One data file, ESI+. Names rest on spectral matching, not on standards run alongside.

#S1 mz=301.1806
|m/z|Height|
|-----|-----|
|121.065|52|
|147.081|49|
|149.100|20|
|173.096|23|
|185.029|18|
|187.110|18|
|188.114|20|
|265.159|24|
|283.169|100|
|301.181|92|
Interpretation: Peaks explained: 283.169 C19H23O2+, 147.081 C10H11O+, 121.065 C8H9O+. The ion is C19H25O3+. RT = 229 s.
Candidates for C19H24O3 [M+H]+, with the chance of each: CC12C=CC(=O)C=C1CCC1C2C(O)CC2(C)C(=O)CCC12: 0.16; 9alpha-hydroxyandrosta-1,4-diene-3,17-dione, CC12CCC3(O)C(CCC4=CC(=O)C=CC43C)C1CCC2=O: 0.13; 14-Hydroxyandrosta-1,4-diene-3,17-dione, CC12C=CC(=O)C=C1CCC1C2CCC2(C)C(=O)CCC12O: 0.05; Testolactone, CC12CCC3C(CCC4=CC(=O)C=CC43C)C1CCC(=O)O2: 0.05; none of these: 0.61

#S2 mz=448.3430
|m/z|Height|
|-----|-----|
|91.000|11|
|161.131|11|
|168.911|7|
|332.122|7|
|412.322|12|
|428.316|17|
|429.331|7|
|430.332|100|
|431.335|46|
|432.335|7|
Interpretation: Main product ions: 430.332 C27H44NO3+, 412.322 C27H42NO2+. The ion is C27H46NO4+. Likely class: Steroids and steroid derivatives. RT = 237 s

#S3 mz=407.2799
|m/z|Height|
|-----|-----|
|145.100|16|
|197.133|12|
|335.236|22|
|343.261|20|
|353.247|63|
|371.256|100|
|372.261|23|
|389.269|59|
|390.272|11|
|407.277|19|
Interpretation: Assigned ions: 389.269 C24H37O4+, 371.256 C24H35O3+, 353.247 C24H33O2+. The ion is C24H39O5+. Likely class: Steroids and steroid derivatives. RT = 241 s

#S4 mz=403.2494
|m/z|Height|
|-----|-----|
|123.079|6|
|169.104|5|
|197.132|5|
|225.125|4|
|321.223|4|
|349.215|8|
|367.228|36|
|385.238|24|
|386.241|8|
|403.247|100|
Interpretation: Peaks explained: 385.238 C24H33O4+, 367.228 C24H31O3+, 349.215 C24H29O2+, 197.132 C15H17+. C24H35O5+; most likely C24H34O5 as [M+H]+. No structure assigned. Likely class: Steroids and steroid derivatives. RT = 243 s

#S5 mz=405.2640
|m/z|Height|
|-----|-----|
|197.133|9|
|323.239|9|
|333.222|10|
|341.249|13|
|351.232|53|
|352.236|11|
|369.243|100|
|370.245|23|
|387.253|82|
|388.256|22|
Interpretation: Assigned ions: 387.253 C24H35O4+, 369.243 C24H33O3+, 351.232 C24H31O2+. [M+H]+ of C24H36O5. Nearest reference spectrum 3a-7,12-diketo-cholanic-acid, CC(CCC(=O)O)C1CCC2C3C(=O)CC4CC(O)CCC4(C)C3CC(=O)C12C; the fit is partial, so an isomer is as likely. Alternative with the same formula: CC(CCC(=O)O)C1CCC2C3C(=O)C(=O)C4CC(O)CCC4(C)C3CCC12C. Belongs to Steroids and steroid derivatives. RT = 253 s

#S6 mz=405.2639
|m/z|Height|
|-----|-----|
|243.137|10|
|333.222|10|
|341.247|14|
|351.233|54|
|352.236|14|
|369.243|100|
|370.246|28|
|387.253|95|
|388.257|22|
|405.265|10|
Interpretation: Tentative: 3a-7,12-diketo-cholanic-acid (C24H36O5, [M+H]+), C12CCC(C(C)CCC(=O)O)C1(C)C(=O)CC1C2C(=O)CC2CC(O)CCC21C, or a close isomer. The isomer CC(CCC(=O)O)C1CCC2C3C(=O)C(=O)C4CC(O)CCC4(C)C3CCC12C fits about as well. RT = 254 s

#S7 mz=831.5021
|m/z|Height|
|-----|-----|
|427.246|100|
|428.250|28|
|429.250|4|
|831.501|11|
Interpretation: The ion is C48H72NaO10+. RT = 254 s

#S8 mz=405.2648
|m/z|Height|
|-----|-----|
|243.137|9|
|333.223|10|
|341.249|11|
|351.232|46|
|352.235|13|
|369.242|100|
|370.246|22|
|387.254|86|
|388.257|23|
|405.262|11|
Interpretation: Losses: H2O (water) to 387.254, H4O2 (two waters) to 369.242. C24H36O5, [M+H]+: 3a-7,12-diketo-cholanic-acid or an isomer (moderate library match). CC(CCC(=O)O)C1CCC2C3C(=O)CC4CC(O)CCC4(C)C3CC(=O)C12C Could also be CC(CCC(=O)O)C1CCC2C3C(=O)C(=O)C4CC(O)CCC4(C)C3CCC12C. (Lipids and lipid-like molecules > Steroids and steroid derivatives). RT = 255 s

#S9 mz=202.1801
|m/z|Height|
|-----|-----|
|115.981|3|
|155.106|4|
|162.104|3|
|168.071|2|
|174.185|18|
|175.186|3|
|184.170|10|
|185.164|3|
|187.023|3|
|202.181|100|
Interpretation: Main product ions: 184.170 C11H22NO+, 174.185 C10H24NO+. C11H24NO2+; most likely C11H23NO2 as [M+H]+. No structure assigned. RT = 270 s.
Candidates for C11H23NO2 [M+H]+, with the chance of each: 11-aminoundecanoicacid, NCCCCCCCCCCC(=O)O: 0.34; none of these: 0.66

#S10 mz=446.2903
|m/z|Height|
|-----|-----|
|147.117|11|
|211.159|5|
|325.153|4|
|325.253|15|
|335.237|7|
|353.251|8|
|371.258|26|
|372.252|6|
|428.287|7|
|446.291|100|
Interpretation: Main product ions: 372.252 C23H34NO3+, 371.258 C24H35O3+, 335.237 C24H31O+, 325.253 C23H33O+, 147.117 C11H15+. The ion is C26H40NO5+. RT = 280 s

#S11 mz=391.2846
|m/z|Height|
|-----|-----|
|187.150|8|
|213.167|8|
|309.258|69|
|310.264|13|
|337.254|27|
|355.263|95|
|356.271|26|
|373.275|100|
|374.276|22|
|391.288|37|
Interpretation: The precursor loses H2O (water) to 373.275, H4O2 (two waters) to 355.263. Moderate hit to 12-Ketolithocholic acid, C(C)(CCC(=O)O)C1CCC2C3CCC4CC(O)CCC4(C)C3CC(=O)C12C; C24H38O4 as [M+H]+. The formula is firmer than the structure. RT = 312 s

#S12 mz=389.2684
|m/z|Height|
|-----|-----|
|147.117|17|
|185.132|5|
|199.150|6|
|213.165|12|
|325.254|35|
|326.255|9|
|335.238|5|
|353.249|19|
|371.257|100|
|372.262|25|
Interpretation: Main product ions: 371.257 C24H35O3+, 335.238 C24H31O+, 325.254 C23H33O+, 213.165 C16H21+, 185.132 C14H17+, 147.117 C11H15+. The ion is C24H37O4+. Likely class: Steroids and steroid derivatives. RT = 313 s

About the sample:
Organism: Homo sapiens
Instrument: maXis
Study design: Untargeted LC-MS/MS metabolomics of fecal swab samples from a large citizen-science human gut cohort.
Material: feces
Extract: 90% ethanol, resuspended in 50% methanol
Clinical group: unhealthy (not otherwise specified)
Title: AmericanGut3K dataset
